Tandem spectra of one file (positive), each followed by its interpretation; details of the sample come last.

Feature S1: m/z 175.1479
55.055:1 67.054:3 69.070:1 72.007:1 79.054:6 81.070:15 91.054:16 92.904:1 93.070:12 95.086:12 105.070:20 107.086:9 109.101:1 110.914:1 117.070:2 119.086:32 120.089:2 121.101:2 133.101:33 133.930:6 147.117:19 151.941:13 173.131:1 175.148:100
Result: Ion formula C13H19+; adduct and structure open. May be an in-source fragment. Eluted at 280 s.
Fragment ions: 175.148 precursor; 147.117 C11H15+ loss of C2H4; 133.101 C10H13+ loss of C3H6; 121.101 C9H13+ loss of C4H6; 119.086 C9H11+ loss of C4H8; 117.070 C9H9+ loss of C4H10; 109.101 C8H13+ loss of C5H6; 107.086 C8H11+ loss of C5H8; 105.070 C8H9+ loss of C5H10; 95.086 C7H11+ loss of C6H8; 93.070 C7H9+ loss of C6H10; 91.054 C7H7+ loss of C6H12; 81.070 C6H9+ loss of C7H10; 79.054 C6H7+ loss of C7H12; 67.054 C5H7+

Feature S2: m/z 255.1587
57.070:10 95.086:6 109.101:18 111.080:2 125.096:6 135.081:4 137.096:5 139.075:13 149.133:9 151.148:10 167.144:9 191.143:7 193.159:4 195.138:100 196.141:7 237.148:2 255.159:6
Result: Ion formula C14H23O4+; adduct and structure open. Eluted at 286 s.
Fragment ions: 255.159 precursor; 195.138 C12H19O2+ loss of C2H4O2; 193.159 C13H21O+ loss of CH2O3; 191.143 C13H19O+ loss of CH2O2 + H2O; 167.144 C11H19O+ loss of C3H4O3; 151.148 C11H19+; 149.133 C11H17+; 139.075 C8H11O2+; 137.096 C9H13O+; 125.096 C8H13O+; 109.101 C8H13+; 95.086 C7H11+; 57.070 C4H9+

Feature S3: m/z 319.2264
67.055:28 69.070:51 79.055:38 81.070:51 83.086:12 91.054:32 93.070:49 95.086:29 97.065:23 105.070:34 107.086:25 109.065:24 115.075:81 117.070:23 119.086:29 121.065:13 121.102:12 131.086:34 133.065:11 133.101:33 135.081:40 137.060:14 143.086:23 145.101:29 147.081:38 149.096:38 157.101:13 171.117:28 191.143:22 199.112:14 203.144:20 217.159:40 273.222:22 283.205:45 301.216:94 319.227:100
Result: Ion formula C20H31O3+; adduct and structure open. Eluted at 288 s.
Fragment ions: 319.227 precursor; 301.216 C20H29O2+ loss of H2O; 283.205 C20H27O+ loss of 2 H2O; 273.222 C19H29O+ loss of CH2O2; 217.159 C15H21O+; 203.144 C14H19O+; 191.143 C13H19O+; 171.117 C13H15+; 157.101 C12H13+; 149.096 C10H13O+; 147.081 C10H11O+; 145.101 C11H13+; 143.086 C11H11+; 137.060 C8H9O2+; 135.081 C9H11O+; 133.101 C10H13+; 133.065 C9H9O+; 131.086 C10H11+; 121.102 C9H13+; 121.065 C8H9O+; 119.086 C9H11+; 117.070 C9H9+; 115.075 C6H11O2+; 109.065 C7H9O+; 107.086 C8H11+; 105.070 C8H9+; 97.065 C6H9O+; 95.086 C7H11+; 93.070 C7H9+; 91.054 C7H7+; 83.086 C6H11+; 81.070 C6H9+; 79.055 C6H7+; 69.070 C5H9+; 67.055 C5H7+

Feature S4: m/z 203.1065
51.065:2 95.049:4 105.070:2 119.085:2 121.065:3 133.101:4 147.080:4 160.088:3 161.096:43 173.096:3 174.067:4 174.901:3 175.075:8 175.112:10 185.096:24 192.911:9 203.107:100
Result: Ion formula C13H15O2+; adduct and structure open. Eluted at 306 s.
Fragment ions: 203.107 precursor; 185.096 C13H13O+ loss of H2O; 175.112 C12H15O+ loss of CO; 175.075 C11H11O2+ loss of C2H4; 173.096 C12H13O+ loss of CH2O; 161.096 C11H13O+ loss of C2H2O; 147.080 C10H11O+ loss of C3H4O; 133.101 C10H13+ loss of C3H2O2; 121.065 C8H9O+ loss of C5H6O; 119.085 C9H11+ loss of C4H4O2; 105.070 C8H9+ loss of C5H6O2; 95.049 C6H7O+

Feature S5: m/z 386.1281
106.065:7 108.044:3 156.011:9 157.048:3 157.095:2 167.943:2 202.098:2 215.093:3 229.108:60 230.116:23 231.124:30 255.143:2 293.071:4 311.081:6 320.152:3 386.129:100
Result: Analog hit: Sulfapyrazole | Cc1cc(NS(=O)(=O)c2ccc(N)cc2)n(-c2ccccc2)n1 | [M+H]+ | delta +57.0215 | +C2H3NO. Ion C18H20N5O3S+, neutral C18H19N5O3S. Treat the relationship as a lead only. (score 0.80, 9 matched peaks). Eluted at 308 s.
Fragment ions: 386.129 precursor; 293.071 C12H13N4O3S+ loss of C6H7N; 231.124 C12H15N4O+; 230.116 C12H14N4O+•; 229.108 C12H13N4O+; 215.093 C11H11N4O+; 202.098 C11H12N3O+; 156.011 C6H6NO2S+; 108.044 C6H6NO+; 106.065 C7H8N+

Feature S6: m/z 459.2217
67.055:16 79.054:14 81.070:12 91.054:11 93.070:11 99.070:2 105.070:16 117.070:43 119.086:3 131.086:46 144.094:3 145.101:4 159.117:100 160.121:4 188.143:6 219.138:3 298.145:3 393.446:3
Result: Best ion formula, uncertain: C22H35O10+. Eluted at 308 s.
Fragment ions: 159.117 C12H15+; 131.086 C10H11+; 117.070 C9H9+; 105.070 C8H9+; 93.070 C7H9+; 91.054 C7H7+; 81.070 C6H9+; 79.054 C6H7+; 67.055 C5H7+

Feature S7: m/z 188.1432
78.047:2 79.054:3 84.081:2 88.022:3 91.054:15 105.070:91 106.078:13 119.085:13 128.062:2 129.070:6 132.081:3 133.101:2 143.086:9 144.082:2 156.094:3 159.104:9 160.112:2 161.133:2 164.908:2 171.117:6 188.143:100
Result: Ion formula C13H18N+; adduct and structure open. Eluted at 309 s.
Fragment ions: 188.143 precursor; 171.117 C13H15+ loss of NH3; 143.086 C11H11+ loss of C2H7N; 129.070 C10H9+ loss of C3H9N; 119.085 C9H11+ loss of C4H7N; 106.078 C8H10+•; 105.070 C8H9+ loss of C5H9N; 91.054 C7H7+ loss of C6H11N

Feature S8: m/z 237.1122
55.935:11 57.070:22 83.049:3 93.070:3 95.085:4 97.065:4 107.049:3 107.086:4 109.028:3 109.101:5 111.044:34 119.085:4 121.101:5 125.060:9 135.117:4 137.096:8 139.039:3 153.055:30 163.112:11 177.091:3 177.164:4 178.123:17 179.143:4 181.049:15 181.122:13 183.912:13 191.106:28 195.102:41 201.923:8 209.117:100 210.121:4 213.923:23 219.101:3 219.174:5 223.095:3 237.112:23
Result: Ion formula C13H17O4+; adduct and structure open. Eluted at 311 s.
Fragment ions: 237.112 precursor; 209.117 C12H17O3+ loss of CO; 195.102 C11H15O3+ loss of C2H2O; 191.106 C12H15O2+ loss of CH2O2; 181.122 C11H17O2+ loss of C2O2; 181.049 C9H9O4+ loss of C4H8; 163.112 C11H15O+ loss of C2H2O3; 153.055 C8H9O3+ loss of C5H8O; 137.096 C9H13O+; 135.117 C10H15+; 125.060 C7H9O2+; 121.101 C9H13+; 111.044 C6H7O2+; 109.101 C8H13+; 57.070 C4H9+

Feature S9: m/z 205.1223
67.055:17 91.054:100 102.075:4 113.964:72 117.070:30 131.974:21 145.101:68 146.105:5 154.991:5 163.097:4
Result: Ion formula C13H17O2+; adduct and structure open. Eluted at 329 s.
Structure candidates for C13H16O2 [M+H]+, most likely first: [(Z)-5-phenylpent-4-enyl] acetate, CC(=O)OCCCC=Cc1ccccc1 0.30; other 0.70
Fragment ions: 145.101 C11H13+ loss of C2H4O2; 117.070 C9H9+ loss of C4H8O2; 91.054 C7H7+; 67.055 C5H7+

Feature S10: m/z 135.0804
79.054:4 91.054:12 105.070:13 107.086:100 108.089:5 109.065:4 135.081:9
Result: Ion formula C9H11O+; adduct and structure open. Eluted at 333 s.
Fragment ions: 135.081 precursor; 107.086 C8H11+ loss of CO; 105.070 C8H9+ loss of CH2O; 91.054 C7H7+ loss of C2H4O; 79.054 C6H7+ loss of C3H4O

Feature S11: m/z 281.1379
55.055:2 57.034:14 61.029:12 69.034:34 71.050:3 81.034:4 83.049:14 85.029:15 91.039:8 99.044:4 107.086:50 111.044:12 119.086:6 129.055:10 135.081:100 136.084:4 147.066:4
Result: Ion formula C15H21O5+; adduct and structure open. Eluted at 333 s.
Structure candidates for C15H22O6 [M+H-H2O]+, most likely first: Cc1ccc(C2OC(CO)C(O)C(C(O)CO)O2)cc1C 0.27; Cc1ccc(C2OCC(O)C(C(O)C(O)CO)O2)cc1C 0.09; Cc1ccc(C2OCC(O)C(C(O)C(O)CO)O2)c(C)c1 0.07; other 0.57
Fragment ions: 147.066 C6H11O4+; 135.081 C9H11O+; 129.055 C6H9O3+; 119.086 C9H11+; 111.044 C6H7O2+; 107.086 C8H11+; 99.044 C5H7O2+; 91.039 C3H7O3+; 85.029 C4H5O2+; 83.049 C5H7O+; 81.034 C5H5O+; 69.034 C4H5O+; 61.029 C2H5O2+; 57.034 C3H5O+

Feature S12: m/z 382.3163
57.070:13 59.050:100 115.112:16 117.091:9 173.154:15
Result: C19H44NO6+; most likely C19H40O6 as [M+NH4]+. No structure assigned. Eluted at 335 s.
Structure candidates for C19H40O6 [M+NH4]+, most likely first: 5,8,11,14-tetramethyl-4,7,10,13,16-pentaoxaicosan-2-ol, CCCCOCC(C)OCC(C)OCC(C)OCC(C)OCC(C)O 0.21; CCCCOC(C)COC(C)COC(C)COC(C)COC(C)CO 0.10; CC(C)COC(C)COC(C)COC(C)COC(C)COC(C)CO 0.06; other 0.63
Fragment ions: 173.154 C10H21O2+; 117.091 C6H13O2+; 115.112 C7H15O+; 59.050 C3H7O+; 57.070 C4H9+

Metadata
Source: Mus musculus
Mass spectrometer: Q Exactive
Preparation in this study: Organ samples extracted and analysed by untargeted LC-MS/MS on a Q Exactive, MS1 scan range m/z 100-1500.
Material: heart
Sex: female
Study: ABX 3D Mouse Plates 22-28
Keywords: 3DMouse
